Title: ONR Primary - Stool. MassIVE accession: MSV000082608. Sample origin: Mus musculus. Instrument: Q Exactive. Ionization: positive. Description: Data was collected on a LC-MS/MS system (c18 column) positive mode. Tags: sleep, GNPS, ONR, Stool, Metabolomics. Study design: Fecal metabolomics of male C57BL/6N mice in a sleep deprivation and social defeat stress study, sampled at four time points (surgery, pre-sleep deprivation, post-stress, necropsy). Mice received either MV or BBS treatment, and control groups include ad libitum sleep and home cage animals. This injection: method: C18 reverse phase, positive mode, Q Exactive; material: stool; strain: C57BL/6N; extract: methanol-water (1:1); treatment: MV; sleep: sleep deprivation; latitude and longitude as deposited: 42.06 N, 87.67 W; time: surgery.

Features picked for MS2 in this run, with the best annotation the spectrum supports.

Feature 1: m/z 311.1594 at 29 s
# VS [> 60 %]
84.0809 [C5H10N+]; 311.1609 [C15H23N2O5+ precursor]
# S [25–60 %]
70.0655 [C4H8N+]; 130.0863 [C6H12NO2+]; 264.1697
# M [5–25 %]
101.0598 [C5H9O2+]; 110.0712; 122.0713; 126.0912 [C7H12NO+]; 211.1082 [C10H15N2O3+]; 213.1232 [C10H17N2O3+]; 237.1601 [C13H21N2O2+]; 293.1500 [C15H21N2O4+]; 294.1349 [C15H20NO5+]
Interpretation: Ion C15H23N2O5+, likely [M+H]+ of C15H22N2O5; structure open. Confidence 0.82.
Structure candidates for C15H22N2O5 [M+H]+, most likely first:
  NCCCCC(NC(Cc1ccc(O)cc1)C(=O)O)C(=O)O (45%)
  NC(CCCCNC(Cc1ccc(O)cc1)C(=O)O)C(=O)O (20%)
  none of these (35%)

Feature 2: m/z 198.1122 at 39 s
# VS [> 60 %]
70.0654 [C4H8N+]; 198.1126 [C10H16NO3+ precursor]
# S [25–60 %]
74.0966 [C4H12N+]; 84.0809 [C5H10N+]; 124.0757 [C7H10NO+]; 152.0705 [C8H10NO2+]; 170.0811 [C8H12NO3+]
# M [5–25 %]
86.0964 [C5H12N+]; 114.0549 [C5H8NO2+]; 116.0704 [C5H10NO2+]; 134.0960 [C9H12N+]; 138.0915 [C8H12NO+]; 174.9856; 180.1013 [C10H14NO2+]
Interpretation: The ion is C10H16NO3+. Confidence 1.00.

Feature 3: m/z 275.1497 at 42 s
# VS [> 60 %]
257.1387 [C14H17N4O+]; 275.1486 [C14H19N4O2+ precursor]
# S [25–60 %]
84.0809 [C5H10N+]; 110.0714 [C5H8N3+]; 127.0978 [C5H11N4+]; 215.1189
# M [5–25 %]
70.0653 [C4H8N+]; 112.0388 [C5H6NO2+]; 123.0440 [C7H7O2+]; 130.0860 [C6H12NO2+]; 157.0428; 182.2146; 216.0668; 258.1237 [C14H16N3O2+]
Interpretation: The ion is C14H19N4O2+. Confidence 0.97.
